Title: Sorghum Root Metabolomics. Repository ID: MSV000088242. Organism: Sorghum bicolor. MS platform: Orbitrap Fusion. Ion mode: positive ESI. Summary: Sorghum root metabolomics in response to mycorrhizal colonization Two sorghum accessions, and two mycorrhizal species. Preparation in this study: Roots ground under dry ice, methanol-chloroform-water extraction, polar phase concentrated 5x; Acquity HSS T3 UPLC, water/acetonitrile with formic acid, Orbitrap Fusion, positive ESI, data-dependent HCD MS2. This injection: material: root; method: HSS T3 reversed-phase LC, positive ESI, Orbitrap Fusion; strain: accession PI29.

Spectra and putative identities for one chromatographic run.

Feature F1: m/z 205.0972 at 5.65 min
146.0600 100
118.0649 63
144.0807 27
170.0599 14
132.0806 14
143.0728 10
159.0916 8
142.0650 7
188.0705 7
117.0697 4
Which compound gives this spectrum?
Putatively Tryptophan (C11H12N2O2, [M+H]+): NC(Cc1c[nH]c2ccccc12)C(=O)O.
Assigned peaks: 117.0697 = C9H9+ (loss of C2H4N2O2) | 118.0649 = C8H8N+ (loss of C3H5NO2) | 132.0806 = C9H10N+ (loss of C2H3NO2) | 142.0650 = C10H8N+ (loss of CH5NO2) | 143.0728 = C10H9N+• | 144.0807 = C10H10N+ (loss of CH3NO2) | 146.0600 = C9H8NO+ (loss of C2H5NO) | 159.0916 = C10H11N2+ tryptophan immonium | 170.0599 = C11H8NO+ (loss of H2O + NH3) | 188.0705 = C11H10NO2+ (loss of NH3)

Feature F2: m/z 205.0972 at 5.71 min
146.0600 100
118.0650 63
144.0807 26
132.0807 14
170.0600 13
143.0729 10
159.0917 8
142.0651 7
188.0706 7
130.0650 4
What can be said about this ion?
[M+H]+, C11H12N2O2, NC(Cc1c[nH]c2ccccc12)C(=O)O, Tryptophan [level 2].
Assigned peaks: 118.0650 = C8H8N+ (loss of C3H5NO2) | 130.0650 = C9H8N+ indolylmethyl (quinolinium) | 132.0807 = C9H10N+ (loss of C2H3NO2) | 142.0651 = C10H8N+ (loss of CH5NO2) | 144.0807 = C10H10N+ (loss of CH3NO2) | 146.0600 = C9H8NO+ (loss of C2H5NO) | 159.0917 = C10H11N2+ tryptophan immonium | 170.0600 = C11H8NO+ (loss of H2O + NH3) | 188.0706 = C11H10NO2+ (loss of NH3)

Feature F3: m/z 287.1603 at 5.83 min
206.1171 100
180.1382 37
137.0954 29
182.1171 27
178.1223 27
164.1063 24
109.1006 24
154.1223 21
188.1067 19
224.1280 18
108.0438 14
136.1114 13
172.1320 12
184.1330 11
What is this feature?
C13H23N2O5+; most likely C13H22N2O5 as [M+H]+. No structure assigned.
Assigned peaks: 108.0438 = C6H6NO+ (loss of C7H17NO4) | 109.1006 = C8H13+ (loss of C5H10N2O5) | 136.1114 = C9H14N+ (loss of C4H9NO5) | 137.0954 = C9H13O+ (loss of C4H10N2O4) | 154.1223 = C9H16NO+ (loss of C4H7NO4) | 164.1063 = C10H14NO+ (loss of C3H9NO4) | 172.1320 = C9H18NO2+ (loss of C4H5NO3) | 178.1223 = C11H16NO+ (loss of C2H7NO4) | 180.1382 = C11H18NO+ (loss of C2H5NO4) | 182.1171 = C10H16NO2+ (loss of C3H7NO3) | 184.1330 = C10H18NO2+ (loss of C3H5NO3) | 188.1067 = C12H14NO+ (loss of CH9NO4) | 206.1171 = C12H16NO2+ (loss of CH7NO3) | 224.1280 = C12H18NO3+ (loss of CH5NO2)

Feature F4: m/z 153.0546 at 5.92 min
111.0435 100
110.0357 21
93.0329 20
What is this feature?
C8H9O3+; most likely C8H8O3 as [M+H]+. No structure assigned.
Assigned peaks: 93.0329 = C6H5O+ (loss of C2H4O2) | 110.0357 = C6H6O2+• | 111.0435 = C6H7O2+ (loss of C2H2O)
Candidates for C8H8O3 [M+H]+, with the chance of each: 0.27 4-acetoxyphenol, CC(=O)Oc1ccc(O)cc1 | 0.06 Vanillin, COc1cc(C=O)ccc1O | 0.67 something else

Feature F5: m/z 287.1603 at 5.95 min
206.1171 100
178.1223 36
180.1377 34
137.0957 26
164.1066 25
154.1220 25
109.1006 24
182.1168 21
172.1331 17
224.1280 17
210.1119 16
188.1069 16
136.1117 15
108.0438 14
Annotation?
C13H23N2O5+; most likely C13H22N2O5 as [M+H]+. No structure assigned.
Assigned peaks: 108.0438 = C6H6NO+ (loss of C7H17NO4) | 109.1006 = C8H13+ (loss of C5H10N2O5) | 136.1117 = C9H14N+ (loss of C4H9NO5) | 137.0957 = C9H13O+ (loss of C4H10N2O4) | 154.1220 = C9H16NO+ (loss of C4H7NO4) | 164.1066 = C10H14NO+ (loss of C3H9NO4) | 172.1331 = C9H18NO2+ (loss of C4H5NO3) | 178.1223 = C11H16NO+ (loss of C2H7NO4) | 180.1377 = C11H18NO+ (loss of C2H5NO4) | 182.1168 = C10H16NO2+ (loss of C3H7NO3) | 188.1069 = C12H14NO+ (loss of CH9NO4) | 206.1171 = C12H16NO2+ (loss of CH7NO3) | 210.1119 = C11H16NO3+ (loss of C2H7NO2) | 224.1280 = C12H18NO3+ (loss of CH5NO2)

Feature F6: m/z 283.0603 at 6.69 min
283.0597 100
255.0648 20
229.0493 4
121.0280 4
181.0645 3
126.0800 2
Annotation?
C16H11O5+; most likely C16H10O5 as [M+H]+. No structure assigned.
Assigned peaks: 121.0280 = C7H5O2+ (loss of C9H6O3) | 181.0645 = C13H9O+ (loss of C3H2O4) | 229.0493 = C13H9O4+ (loss of C3H2O) | 255.0648 = C15H11O4+ (loss of CO) | 283.0597 = C16H11O5+ precursor
Candidates for C16H10O5 [M+H]+, with the chance of each: 0.41 5,7-dihydroxy-2-(4-hydroxyphenyl)naphthalene-1,4-dione, O=C1C(c2ccc(O)cc2)=CC(=O)c2c(O)cc(O)cc21 | 0.03 2-(2,4-dihydroxyphenyl)-5-hydroxynaphthalene-1,4-dione, O=C1C(c2ccc(O)cc2O)=CC(=O)c2c(O)cccc21 | 0.56 something else

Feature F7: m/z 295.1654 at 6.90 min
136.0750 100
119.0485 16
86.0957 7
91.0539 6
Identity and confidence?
[M+H]+ of C15H22N2O4: H-Tyr-Leu-OH, CC(C)CC(NC(=O)C(N)Cc1ccc(O)cc1)C(=O)O, or an isomer much like it. Class: Carboxylic acids and derivatives.
Assigned peaks: 86.0957 = C5H12N+ | 91.0539 = C7H7+ | 119.0485 = C8H7O+ (loss of C7H16N2O3) | 136.0750 = C8H10NO+ (loss of C7H13NO3)
Candidates for C15H22N2O4 [M+H]+, with the chance of each: 0.40 H-Tyr-Leu-OH, CC(C)CC(NC(=O)C(N)Cc1ccc(O)cc1)C(=O)O | 0.09 H-Tyr-Ile-OH, CCC(C)C(NC(=O)C(N)Cc1ccc(O)cc1)C(=O)O | 0.51 something else

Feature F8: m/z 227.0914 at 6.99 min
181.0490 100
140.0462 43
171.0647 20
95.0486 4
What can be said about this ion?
Ion formula C11H15O5+; adduct and structure open.
Assigned peaks: 95.0486 = C6H7O+ (loss of C5H8O4) | 140.0462 = C7H8O3+• | 171.0647 = C8H11O4+ (loss of C3H4O) | 181.0490 = C9H9O4+ (loss of C2H6O)

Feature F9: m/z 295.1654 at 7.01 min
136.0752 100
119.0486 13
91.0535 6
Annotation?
[M+H]+ of C15H22N2O4: H-Tyr-Leu-OH, CC(C)CC(NC(=O)C(N)Cc1ccc(O)cc1)C(=O)O, or an isomer much like it. Class: Carboxylic acids and derivatives.
Assigned peaks: 91.0535 = C7H7+ | 119.0486 = C8H7O+ (loss of C7H16N2O3) | 136.0752 = C8H10NO+ (loss of C7H13NO3)
Candidates for C15H22N2O4 [M+H]+, with the chance of each: 0.40 H-Tyr-Leu-OH, CC(C)CC(NC(=O)C(N)Cc1ccc(O)cc1)C(=O)O | 0.09 H-Tyr-Ile-OH, CCC(C)C(NC(=O)C(N)Cc1ccc(O)cc1)C(=O)O | 0.51 something else

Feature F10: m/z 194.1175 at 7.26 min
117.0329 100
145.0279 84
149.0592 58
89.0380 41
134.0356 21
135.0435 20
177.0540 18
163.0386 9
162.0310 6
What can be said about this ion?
Ion formula C11H16NO2+; adduct and structure open.
Assigned peaks: 89.0380 = C7H5+ (loss of C4H11NO2) | 117.0329 = C8H5O+ (loss of C3H11NO) | 134.0356 = C8H6O2+• | 135.0435 = C8H7O2+ (loss of C3H9N) | 149.0592 = C9H9O2+ (loss of C2H7N)

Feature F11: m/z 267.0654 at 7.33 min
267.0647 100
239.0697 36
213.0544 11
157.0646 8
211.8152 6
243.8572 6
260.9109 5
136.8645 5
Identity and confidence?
Ion formula C16H11O4+; adduct and structure open. May be an in-source fragment.
Assigned peaks: 213.0544 = C13H9O3+ (loss of C3H2O) | 239.0697 = C15H11O3+ (loss of CO) | 267.0647 = C16H11O4+ precursor

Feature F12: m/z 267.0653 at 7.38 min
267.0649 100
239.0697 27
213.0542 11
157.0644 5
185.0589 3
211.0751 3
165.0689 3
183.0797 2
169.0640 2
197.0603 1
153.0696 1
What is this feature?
Ion formula C16H11O4+; adduct and structure open.
Assigned peaks: 153.0696 = C12H9+ (loss of C4H2O4) | 165.0689 = C13H9+ (loss of C3H2O4) | 169.0640 = C12H9O+ (loss of C4H2O3) | 183.0797 = C13H11O+ (loss of C3O3) | 185.0589 = C12H9O2+ (loss of C4H2O2) | 211.0751 = C14H11O2+ (loss of C2O2) | 213.0542 = C13H9O3+ (loss of C3H2O) | 239.0697 = C15H11O3+ (loss of CO) | 267.0649 = C16H11O4+ precursor
